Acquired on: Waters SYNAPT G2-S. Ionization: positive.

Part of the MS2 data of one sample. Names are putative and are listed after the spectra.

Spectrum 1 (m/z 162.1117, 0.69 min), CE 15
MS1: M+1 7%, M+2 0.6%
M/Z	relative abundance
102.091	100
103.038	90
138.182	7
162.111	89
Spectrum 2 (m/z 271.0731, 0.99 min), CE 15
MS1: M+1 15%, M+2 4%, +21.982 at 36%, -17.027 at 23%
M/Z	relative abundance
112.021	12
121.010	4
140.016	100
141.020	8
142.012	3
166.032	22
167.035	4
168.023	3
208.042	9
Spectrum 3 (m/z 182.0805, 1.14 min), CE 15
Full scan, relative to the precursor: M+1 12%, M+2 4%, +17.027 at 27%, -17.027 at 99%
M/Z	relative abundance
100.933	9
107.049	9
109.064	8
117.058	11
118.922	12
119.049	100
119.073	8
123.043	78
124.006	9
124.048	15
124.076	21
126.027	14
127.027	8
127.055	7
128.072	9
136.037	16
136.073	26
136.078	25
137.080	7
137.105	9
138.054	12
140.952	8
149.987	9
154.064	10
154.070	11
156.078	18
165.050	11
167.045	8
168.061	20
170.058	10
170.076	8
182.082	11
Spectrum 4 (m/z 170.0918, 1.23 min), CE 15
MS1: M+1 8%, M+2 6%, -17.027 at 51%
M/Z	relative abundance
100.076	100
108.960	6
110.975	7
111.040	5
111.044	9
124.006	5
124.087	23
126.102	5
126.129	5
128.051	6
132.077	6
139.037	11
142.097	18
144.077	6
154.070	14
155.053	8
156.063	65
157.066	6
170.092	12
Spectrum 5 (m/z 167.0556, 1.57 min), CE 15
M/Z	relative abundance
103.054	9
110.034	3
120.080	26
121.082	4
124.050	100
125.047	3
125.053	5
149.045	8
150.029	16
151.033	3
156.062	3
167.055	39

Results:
1 (162.1117): Ion formula C7H16NO3+; adduct and structure open.
Peak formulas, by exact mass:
- 162.111: C7H16NO3+ (precursor)
- 103.038: C4H7O3+ (loss of C3H9N)
- 102.091: C5H12NO+ (loss of C2H4O2)
2 (271.0731): Likely formula C11H14N2O4S ([M+H]+, ion C11H15N2O4S+).
Peak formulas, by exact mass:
- 208.042: C10H10NO2S+ (loss of CH5NO2)
- 166.032: C8H8NOS+
- 140.016: C6H6NOS+
- 121.010: C7H5S+
- 112.021: C5H6NS+
Structure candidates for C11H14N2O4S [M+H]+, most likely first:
- 3-(Cystein-S-yl)paracetamol, CC(=O)Nc1ccc(O)c(SCC(N)C(=O)O)c1 (0.62)
- other (0.38)
3 (182.0805): Ion formula C9H12NO3+; adduct and structure open.
Peak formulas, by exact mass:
- 182.082: C9H12NO3+ (precursor)
- 138.054: C7H8NO2+ (loss of C2H4O)
- 128.072: C6H10NO2+ (loss of C3H2O)
- 124.076: C7H10NO+ (loss of C2H2O2)
- 123.043: C7H7O2+ (loss of C2H5NO)
- 119.049: C8H7O+ (loss of CH5NO2)
- 109.064: C7H9O+ (loss of C2H3NO2)
- 107.049: C7H7O+ (loss of C2H5NO2)
Structure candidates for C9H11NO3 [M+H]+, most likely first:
- Tyrosine, NC(Cc1ccc(O)cc1)C(=O)O (0.25)
- o-Tyrosine, NC(Cc1ccccc1O)C(=O)O (0.06)
- NC(C=C1C=CC(O)=CC1)C(=O)O (0.04)
- other (0.65)
4 (170.0918): Likely formula C7H11N3O2 ([M+H]+, ion C7H12N3O2+).
Peak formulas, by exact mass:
- 170.092: C7H12N3O2+ (precursor)
- 144.077: C5H10N3O2+ (loss of C2H2)
- 142.097: C6H12N3O+ (loss of CO)
- 132.077: C4H10N3O2+ (loss of C3H2)
- 126.102: C6H12N3+ (loss of CO2)
- 124.087: C6H10N3+ (loss of CH2O2)
- 111.044: C6H7O2+ (loss of CH5N3)
- 100.076: C5H10NO+ (loss of C2H2N2O)
Structure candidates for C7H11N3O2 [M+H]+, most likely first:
- c1nc(CN2CCOCC2)no1 (in silico) (0.08)
- 1-(1,2,4-oxadiazol-3-ylmethyl)pyrrolidin-3-ol, OC1CCN(Cc2ncon2)C1 (0.05)
- other (0.87)
5 (167.0556): Likely formula C6H6N4O2 ([M+H]+, ion C6H7N4O2+).
Peak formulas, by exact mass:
- 167.055: C6H7N4O2+ (precursor)
- 150.029: C6H4N3O2+ (loss of NH3)
- 149.045: C6H5N4O+ (loss of H2O)
- 124.050: C5H6N3O+ (loss of HNCO)
Structure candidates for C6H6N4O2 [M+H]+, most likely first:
- 7-methylxanthine, Cn1cnc2nc(O)nc(O)c21 (0.49)
- 3-Methylxanthine, Cn1c(=O)[nH]c(=O)c2[nH]cnc21 (0.07)
- 9-Methylxanthine, Cn1cnc2c(=O)[nH]c(=O)[nH]c21 (0.04)
- other (0.40)
